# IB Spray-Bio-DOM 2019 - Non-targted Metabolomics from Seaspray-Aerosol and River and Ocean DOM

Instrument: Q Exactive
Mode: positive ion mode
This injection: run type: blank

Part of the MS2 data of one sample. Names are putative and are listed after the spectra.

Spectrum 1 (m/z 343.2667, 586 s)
mz=77.0056 int=0.139 "C2H5OS+"
mz=81.0701 int=0.129 "C6H9+"
mz=83.0859 int=0.048 "C6H11+"
mz=95.0160 int=1.000 "C2H7O2S+"
mz=95.0857 int=0.188 "C7H11+"
mz=97.1012 int=0.044 "C7H13+"
mz=109.1014 int=0.141 "C8H13+"
mz=113.0265 int=0.039
mz=117.0367 int=0.039
mz=118.0320 int=0.099
mz=123.1171 int=0.048 "C9H15+"
mz=247.2426 int=0.039
mz=259.1727 int=0.053 "C14H27O2S+ (C6H12 lost)"
mz=273.1885 int=0.053 "C15H29O2S+ (C5H10 lost)"
mz=287.2035 int=0.049 "C16H31O2S+ (C4H8 lost)"
mz=307.2459 int=0.050 "C20H35S+ (2 H2O lost)"
mz=325.2562 int=0.682 "C20H37OS+ (H2O lost)"
mz=343.2666 int=0.112 "C20H39O2S+ (precursor)"
Spectrum 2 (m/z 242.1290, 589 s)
mz=77.0389 int=0.065 "C6H5+ (C8H11N3O lost)"
mz=95.0493 int=0.584 "C6H7O+ (C8H9N3 lost)"
mz=104.0496 int=0.037 "C7H6N+ (C7H10N2O lost)"
mz=105.0449 int=0.207 "C6H5N2+ (C8H11NO lost)"
mz=107.0604 int=0.052 "C6H7N2+ (C8H9NO lost)"
mz=108.0683 int=0.033
mz=122.0602 int=0.039 "C7H8NO+ (C7H8N2 lost)"
mz=124.0633 int=0.052
mz=137.0837 int=0.077 "C8H11NO+•"
mz=139.0868 int=0.308 "C7H11N2O+ (C7H5N lost)"
mz=210.1028 int=0.025 "C13H12N3+ (CH4O lost)"
mz=211.1104 int=0.021
mz=225.1025 int=0.042 "C14H13N2O+ (NH3 lost)"
mz=226.0983 int=0.020
mz=227.1059 int=0.048
mz=242.1292 int=1.000 "C14H16N3O+ (precursor)"
Spectrum 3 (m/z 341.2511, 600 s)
mz=77.0056 int=0.122 "C2H5OS+"
mz=79.0545 int=0.057 "C6H7+"
mz=81.0701 int=0.204 "C6H9+"
mz=93.0700 int=0.066 "C7H9+"
mz=95.0160 int=0.459 "C2H7O2S+"
mz=95.0856 int=0.230 "C7H11+"
mz=107.0857 int=0.047 "C8H11+"
mz=109.1012 int=0.122 "C8H13+"
mz=118.0319 int=0.073
mz=121.1015 int=0.078 "C9H13+"
mz=133.0316 int=0.041 "C5H9O2S+"
mz=135.1168 int=0.051 "C10H15+"
mz=143.0526 int=0.042 "C7H11OS+ (C13H26O lost)"
mz=147.0473 int=0.080 "C6H11O2S+ (C14H26 lost)"
mz=161.0634 int=0.100 "C7H13O2S+ (C13H24 lost)"
mz=175.0786 int=0.058 "C8H15O2S+ (C12H22 lost)"
mz=323.2404 int=0.831 "C20H35OS+ (H2O lost)"
mz=341.2510 int=1.000 "C20H37O2S+ (precursor)"
Spectrum 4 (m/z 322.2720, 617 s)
mz=83.0857 int=0.056 "C6H11+"
mz=185.1538 int=0.238 "C11H21O2+ (C7H16NNa lost)"
mz=322.2723 int=1.000 "C18H37NNaO2+ (precursor)"
Spectrum 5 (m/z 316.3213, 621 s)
mz=85.1012 int=0.009 "C6H13+"
mz=88.0758 int=0.122
mz=95.0792 int=0.008
mz=95.0855 int=0.008 "C7H11+"
mz=102.0920 int=0.014
mz=106.0865 int=0.155
mz=116.0709 int=0.012
mz=161.0674 int=0.007
mz=255.2319 int=0.021
mz=290.3169 int=0.006
mz=298.2814 int=0.008
mz=298.3114 int=0.045 "C19H40NO+ (H2O lost)"
mz=316.3215 int=1.000 "C19H42NO2+ (precursor)"
Spectrum 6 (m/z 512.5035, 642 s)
mz=88.0759 int=0.076 "C4H10NO+"
mz=89.0597 int=0.029
mz=102.0913 int=0.071 "C5H12NO+"
mz=228.2325 int=0.044 "C14H30NO+"
mz=256.2638 int=0.650 "C16H34NO+"
mz=274.2736 int=0.039 "C16H36NO2+"
mz=283.2635 int=0.631 "C18H35O2+"
mz=311.2942 int=0.033 "C20H39O2+"
mz=471.0772 int=0.031
mz=512.5041 int=1.000 "C32H66NO3+ (precursor)"
Spectrum 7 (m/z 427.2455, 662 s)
mz=78.0674 int=0.016
mz=95.0854 int=0.029 "C7H11+"
mz=106.9498 int=0.020
mz=109.1011 int=0.032 "C8H13+"
mz=121.1540 int=0.019
mz=123.0422 int=0.046 "C5H8NaO2+"
mz=167.1040 int=0.086 "C8H16NaO2+"
mz=168.0565 int=0.022 "C12H8O+•"
mz=171.0050 int=0.036
mz=189.0160 int=0.049 "C8H6NaO4+"
mz=209.0787 int=0.029 "C9H14NaO4+"
mz=237.1131 int=0.021 "C13H17O4+ (C11H19NaO lost)"
mz=301.1418 int=0.075 "C16H22NaO4+ (C8H14O lost)"
mz=315.1203 int=0.102 "C16H20NaO5+ (C8H16 lost)"
mz=315.1512 int=0.018
mz=386.1846 int=0.028
mz=427.2468 int=1.000 "C24H36NaO5+ (precursor)"
Spectrum 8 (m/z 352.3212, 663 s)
mz=81.0701 int=0.715 "C6H9+"
mz=83.0858 int=0.254 "C6H11+"
mz=93.0702 int=0.095 "C7H9+"
mz=95.0856 int=0.753 "C7H11+"
mz=97.1013 int=0.158 "C7H13+"
mz=109.1014 int=0.434 "C8H13+"
mz=121.1015 int=0.158 "C9H13+"
mz=123.1169 int=0.329 "C9H15+"
mz=137.1325 int=0.136 "C10H17+"
mz=141.1275 int=0.085 "C9H17O+"
mz=142.1591 int=0.237
mz=155.1430 int=0.139 "C10H19O+ (C12H23NO lost)"
mz=161.1330 int=0.095 "C12H17+ (C10H25NO2 lost)"
mz=185.1535 int=0.200 "C11H21O2+ (C11H21N lost)"
mz=311.2560 int=0.116
mz=317.2828 int=0.132
mz=335.2950 int=1.000 "C22H39O2+ (NH3 lost)"
mz=352.3225 int=0.265 "C22H42NO2+ (precursor)"

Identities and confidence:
1 (343.2667): Tentative composition C20H39O2S+.
2 (242.1290): Ion C14H16N3O+, likely [M+H]+ of C14H15N3O; structure open. Likely class: Benzene and substituted derivatives.
Ranked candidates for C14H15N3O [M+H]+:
- 46% 2-methoxy-5-methyl-4-phenyldiazenylaniline, COc1cc(N=Nc2ccccc2)c(C)cc1N
- 9% 5-methoxy-2-methyl-4-phenyldiazenylaniline, COc1cc(N)c(C)cc1N=Nc1ccccc1
- 4% 5-methoxy-2-methyl-3-phenyldiazenylaniline, COc1cc(N)c(C)c(N=Nc2ccccc2)c1
- 41% none of these
3 (341.2511): Level 4: C20H37O2S+.
4 (322.2720): Composition C18H37NNaO2+; not identified further. Another ion of the same compound would help confirm this.
5 (316.3213): Composition C19H42NO2+; not identified further.
6 (512.5035): Composition C32H66NO3+; not identified further.
7 (427.2455): Ion C24H36NaO5+, likely [M+Na]+ of C24H36O5; structure open. Likely class: Benzene and substituted derivatives.
Ranked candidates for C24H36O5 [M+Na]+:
- 8% CCCCC(CC)COC(=O)c1ccccc1C(=O)OCC(CC)CCC(C)=O (in silico)
- 5% 2-O-octanoyl 1-O-octyl benzene-1,2-dicarboxylate, CCCCCCCCOC(=O)c1ccccc1C(=O)OC(=O)CCCCCCC
- 87% none of these
8 (352.3212): Composition C22H42NO2+; not identified further.
